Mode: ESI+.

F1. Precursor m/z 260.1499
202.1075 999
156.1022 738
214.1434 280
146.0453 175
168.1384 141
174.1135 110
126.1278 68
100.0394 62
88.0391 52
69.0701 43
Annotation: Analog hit: a known compound | CC(=O)OCC(NC(CC(C)C)C(=O)O)C(=O)O | [M+H]+ | delta -1.9793 | +CH2 -O. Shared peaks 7, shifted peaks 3. Formula C12H21NO5, [M+H]+. Treat the relationship as a lead only. Elutes at 0.6 min.
Fragment ions: 214.1434 = C11H20NO3+ (CH2O2 lost); 202.1075 = C9H16NO4+ (C3H6O lost); 174.1135 = C8H16NO3+ (C4H6O2 lost); 168.1384 = C10H18NO+ (C2H4O4 lost); 156.1022 = C8H14NO2+; 146.0453 = C5H8NO4+; 126.1278 = C8H16N+; 100.0394 = C4H6NO2+; 88.0391 = C3H6NO2+; 69.0701 = C5H9+

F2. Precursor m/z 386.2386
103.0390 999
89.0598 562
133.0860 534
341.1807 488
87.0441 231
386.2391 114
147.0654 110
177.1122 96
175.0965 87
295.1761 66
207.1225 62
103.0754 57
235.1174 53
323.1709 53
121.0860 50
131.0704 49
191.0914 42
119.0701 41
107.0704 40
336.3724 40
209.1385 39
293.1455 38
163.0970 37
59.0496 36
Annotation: Likely formula C16H32O9 ([M+NH4]+, ion C16H36NO9+). (p = 0.97). Elutes at 1.8 min.
Fragment ions: 386.2391 = precursor; 341.1807 = C14H29O9+ (C2H7N lost); 323.1709 = C14H27O8+ (C2H9NO lost); 295.1761 = C13H27O7+ (C3H9NO2 lost); 207.1225 = C9H19O5+; 191.0914 = C8H15O5+; 177.1122 = C8H17O4+; 175.0965 = C8H15O4+; 147.0654 = C6H11O4+; 133.0860 = C6H13O3+; 131.0704 = C6H11O3+; 121.0860 = C5H13O3+; 119.0701 = C5H11O3+; 107.0704 = C4H11O3+; 103.0754 = C5H11O2+; 103.0390 = C4H7O3+; 89.0598 = C4H9O2+; 87.0441 = C4H7O2+
Ranked candidates for C16H32O9 [M+NH4]+: CCOC(=O)COCCOCCOCCOCCOCCOCCO: 0.14; something else: 0.86

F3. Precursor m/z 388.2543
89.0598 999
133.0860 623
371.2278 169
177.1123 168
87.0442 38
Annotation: Best structure, with high confidence: Octaethylene glycol, OCCOCCOCCOCCOCCOCCOCCOCCO (C16H34O9, [M+NH4]+). (p = 0.91). Elutes at 1.8 min.
Fragment ions: 371.2278 = C16H35O9+ (NH3 lost); 177.1123 = C8H17O4+ from *CCOCCOCCOCCO; 133.0860 = C6H13O3+ from *CCOCCOCCO; 89.0598 = C4H9O2+ from *CCOCCO
Ranked candidates for C16H34O9 [M+NH4]+: Octaethylene glycol, OCCOCCOCCOCCOCCOCCOCCOCCO: 0.91; something else: 0.09

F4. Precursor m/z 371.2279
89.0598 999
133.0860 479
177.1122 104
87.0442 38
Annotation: Best structure, with high confidence: Octaethylene glycol, OCCOCCOCCOCCOCCOCCOCCOCCO (C16H34O9, [M+H]+). (p = 0.92). Elutes at 1.8 min.
Fragment ions: 177.1122 = C8H17O4+ from *CCOCCOCCOCCO; 133.0860 = C6H13O3+ from *CCOCCOCCO; 89.0598 = C4H9O2+ from *CCOCCO
Ranked candidates for C16H34O9 [M+H]+: Octaethylene glycol, OCCOCCOCCOCCOCCOCCOCCOCCO: 0.92; something else: 0.08

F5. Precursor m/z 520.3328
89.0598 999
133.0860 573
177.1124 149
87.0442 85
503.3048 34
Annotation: C22H46O12, seen as [M+NH4]+. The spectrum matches undecaethylene glycol, O(CCO)CCOCCOCCOCCOCCOCCOCCOCCOCCOCCO (MSI level 2). Stereochemistry is not determined. Elutes at 1.9 min.
Fragment ions: 503.3048 = C22H47O12+ (NH3 lost); 177.1124 = C8H17O4+ from *CCOCCOCCOCCO; 133.0860 = C6H13O3+ from *CCOCCOCCO; 89.0598 = C4H9O2+ from *CCOCCO; 87.0442 = C4H7O2+

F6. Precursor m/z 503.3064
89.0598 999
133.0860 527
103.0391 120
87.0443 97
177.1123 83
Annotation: Best structure, with high confidence: undecaethylene glycol, OCCOCCOCCOCCOCCOCCOCCOCCOCCOCCOCCO (C22H46O12, [M+H]+). (p = 0.97). Elutes at 1.9 min.
Fragment ions: 177.1123 = C8H17O4+ from *CCOCCOCCOCCO; 133.0860 = C6H13O3+ from *CCOCCOCCO; 103.0391 = C4H7O3+; 89.0598 = C4H9O2+ from *CCOCCO; 87.0443 = C4H7O2+
Ranked candidates for C22H46O12 [M+H]+: undecaethylene glycol, OCCOCCOCCOCCOCCOCCOCCOCCOCCOCCOCCO: 0.97; something else: 0.03

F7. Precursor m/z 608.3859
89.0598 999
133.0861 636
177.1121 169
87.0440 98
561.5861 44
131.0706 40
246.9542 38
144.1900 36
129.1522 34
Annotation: Best structure, with high confidence: HO-PEG13-OH, OCCOCCOCCOCCOCCOCCOCCOCCOCCOCCOCCOCCOCCO (C26H54O14, [M+NH4]+). Likely class: Organooxygen compounds. (p = 0.97). Elutes at 2.0 min.
Fragment ions: 177.1121 = C8H17O4+ from *CCOCCOCCOCCO; 133.0861 = C6H13O3+ from *CCOCCOCCO; 89.0598 = C4H9O2+ from *CCOCCO; 87.0440 = C4H7O2+
Ranked candidates for C26H54O14 [M+NH4]+: HO-PEG13-OH, OCCOCCOCCOCCOCCOCCOCCOCCOCCOCCOCCOCCOCCO: 0.97; something else: 0.03

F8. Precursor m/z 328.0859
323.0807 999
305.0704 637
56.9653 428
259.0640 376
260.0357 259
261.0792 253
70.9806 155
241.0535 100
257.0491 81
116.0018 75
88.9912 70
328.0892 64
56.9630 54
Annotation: Unassigned. Elutes at 3.5 min.

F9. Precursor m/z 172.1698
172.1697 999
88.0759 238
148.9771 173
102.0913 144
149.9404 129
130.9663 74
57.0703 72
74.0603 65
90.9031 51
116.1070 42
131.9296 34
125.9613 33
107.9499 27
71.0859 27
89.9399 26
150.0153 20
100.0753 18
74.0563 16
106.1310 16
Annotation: Likely formula C10H21NO ([M+H]+, ion C10H22NO+). (p = 0.97). Elutes at 3.8 min.
Fragment ions: 172.1697 = precursor; 116.1070 = C6H14NO+ (C4H8 lost); 102.0913 = C5H12NO+ (C5H10 lost); 100.0753 = C5H10NO+ (C5H12 lost); 88.0759 = C4H10NO+ (C6H12 lost); 74.0603 = C3H8NO+ (C7H14 lost); 71.0859 = C5H11+; 57.0703 = C4H9+
Ranked candidates for C10H21NO [M+H]+: Decanamide, CCCCCCCCCC(N)=O: 0.48; something else: 0.52

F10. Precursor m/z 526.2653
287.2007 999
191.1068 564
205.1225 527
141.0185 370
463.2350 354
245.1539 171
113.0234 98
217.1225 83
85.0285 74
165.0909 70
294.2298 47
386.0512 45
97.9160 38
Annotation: Likely formula C26H36O10 ([M+NH4]+, ion C26H40NO10+). (p = 0.93). Elutes at 4.0 min.
Fragment ions: 463.2350 = C25H35O8+ (CH5NO2 lost); 287.2007 = C19H27O2+; 245.1539 = C16H21O2+; 217.1225 = C14H17O2+; 205.1225 = C13H17O2+; 191.1068 = C12H15O2+; 165.0909 = C10H13O2+; 141.0185 = C6H5O4+; 113.0234 = C5H5O3+; 85.0285 = C4H5O2+

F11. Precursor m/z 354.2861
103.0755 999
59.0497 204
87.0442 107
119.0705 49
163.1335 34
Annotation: Likely formula C17H36O6 ([M+NH4]+, ion C17H40NO6+). (p = 0.95). Elutes at 4.6 min.
Fragment ions: 119.0705 = C5H11O3+; 103.0755 = C5H11O2+; 87.0442 = C4H7O2+; 59.0497 = C3H7O+
Ranked candidates for C17H36O6 [M+NH4]+: CCCCOCCOCCOCOCCOCCOCCCC: 0.42; something else: 0.58

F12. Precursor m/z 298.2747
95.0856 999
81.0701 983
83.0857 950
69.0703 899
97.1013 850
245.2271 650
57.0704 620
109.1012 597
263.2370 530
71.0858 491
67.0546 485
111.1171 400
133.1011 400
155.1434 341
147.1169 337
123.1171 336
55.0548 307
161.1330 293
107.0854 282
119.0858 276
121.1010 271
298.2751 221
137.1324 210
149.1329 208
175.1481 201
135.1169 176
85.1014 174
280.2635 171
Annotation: Composition C18H36NO2+; not identified further. (p = 1.00). Elutes at 5.8 min.
Fragment ions: 298.2751 = precursor; 280.2635 = C18H34NO+ (H2O lost); 263.2370 = C18H31O+ (H2O + NH3 lost); 245.2271 = C18H29+ (2 H2O + NH3 lost); 161.1330 = C12H17+; 155.1434 = C10H19O+; 149.1329 = C11H17+; 147.1169 = C11H15+; 137.1324 = C10H17+; 135.1169 = C10H15+; 133.1011 = C10H13+; 123.1171 = C9H15+; 121.1010 = C9H13+; 119.0858 = C9H11+; 111.1171 = C8H15+; 109.1012 = C8H13+; 107.0854 = C8H11+; 97.1013 = C7H13+; 95.0856 = C7H11+; 85.1014 = C6H13+; 83.0857 = C6H11+; 81.0701 = C6H9+; 71.0858 = C5H11+; 69.0703 = C5H9+; 67.0546 = C5H7+; 57.0704 = C4H9+; 55.0548 = C4H7+

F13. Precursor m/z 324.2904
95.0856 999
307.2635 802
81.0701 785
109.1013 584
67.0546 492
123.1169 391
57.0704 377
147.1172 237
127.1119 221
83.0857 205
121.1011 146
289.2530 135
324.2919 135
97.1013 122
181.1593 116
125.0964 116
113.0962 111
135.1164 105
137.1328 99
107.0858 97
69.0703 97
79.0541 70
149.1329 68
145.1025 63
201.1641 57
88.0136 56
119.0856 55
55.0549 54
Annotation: Composition C20H38NO2+; not identified further. (p = 1.00). Elutes at 5.9 min.
Fragment ions: 324.2919 = precursor; 307.2635 = C20H35O2+ (NH3 lost); 289.2530 = C20H33O+ (H2O + NH3 lost); 181.1593 = C12H21O+; 149.1329 = C11H17+; 147.1172 = C11H15+; 137.1328 = C10H17+; 135.1164 = C10H15+; 127.1119 = C8H15O+; 125.0964 = C8H13O+; 123.1169 = C9H15+; 121.1011 = C9H13+; 119.0856 = C9H11+; 113.0962 = C7H13O+; 109.1013 = C8H13+; 107.0858 = C8H11+; 97.1013 = C7H13+; 95.0856 = C7H11+; 83.0857 = C6H11+; 81.0701 = C6H9+; 79.0541 = C6H7+; 69.0703 = C5H9+; 67.0546 = C5H7+; 57.0704 = C4H9+; 55.0549 = C4H7+

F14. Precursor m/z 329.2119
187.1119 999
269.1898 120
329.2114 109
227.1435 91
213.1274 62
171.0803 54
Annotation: Composition C21H29O3+; not identified further. (p = 1.00). Elutes at 6.0 min.
Fragment ions: 329.2114 = precursor; 269.1898 = C19H25O+ (C2H4O2 lost); 227.1435 = C16H19O+; 213.1274 = C15H17O+; 187.1119 = C13H15O+; 171.0803 = C12H11O+

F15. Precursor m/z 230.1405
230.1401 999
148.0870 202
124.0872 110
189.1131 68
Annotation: Composition C12H16N5+; not identified further. (p = 0.99). Elutes at 6.2 min.
Fragment ions: 230.1401 = precursor; 189.1131 = C10H13N4+ (C2H3N lost); 148.0870 = C8H10N3+ (C4H6N2 lost); 124.0872 = C6H10N3+

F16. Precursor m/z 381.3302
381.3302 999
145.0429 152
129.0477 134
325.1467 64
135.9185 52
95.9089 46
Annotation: No annotation. Elutes at 6.3 min.

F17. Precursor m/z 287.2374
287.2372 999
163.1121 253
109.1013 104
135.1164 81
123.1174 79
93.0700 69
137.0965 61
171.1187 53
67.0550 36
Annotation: Composition C20H31O+; not identified further. (p = 1.00). Elutes at 6.3 min.
Fragment ions: 287.2372 = precursor; 163.1121 = C11H15O+; 137.0965 = C9H13O+; 135.1164 = C10H15+; 123.1174 = C9H15+; 109.1013 = C8H13+; 93.0700 = C7H9+; 67.0550 = C5H7+
Ranked candidates for C20H30O [M+H]+: CC12CC3C4(CCC5C(C)(C)CCCC5(C)C34C1)CC2=O: 0.24; C=CC1(C)CCC2=C(CC(=O)C3C(C)(C)CCCC23C)C1: 0.10; CC12CCC3(C1)C(=CC2=O)CCC1C(C)(C)CCCC13C: 0.06; C=C1CC23CCC4C(C)(C)CCCC4(C)C2CCC(=O)C13: 0.05; CC(C=CC=C(C)CCC1=C(C)CCCC1(C)C)=CC=O: 0.04; something else: 0.51

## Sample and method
Organism or sample type: Homo sapiens
MS platform: Q Exactive
Study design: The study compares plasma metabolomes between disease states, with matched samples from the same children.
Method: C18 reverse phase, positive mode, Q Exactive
Extract: methanol-water 4:1
Material: blood plasma
Clinical group: other illness (unspecified)
Study: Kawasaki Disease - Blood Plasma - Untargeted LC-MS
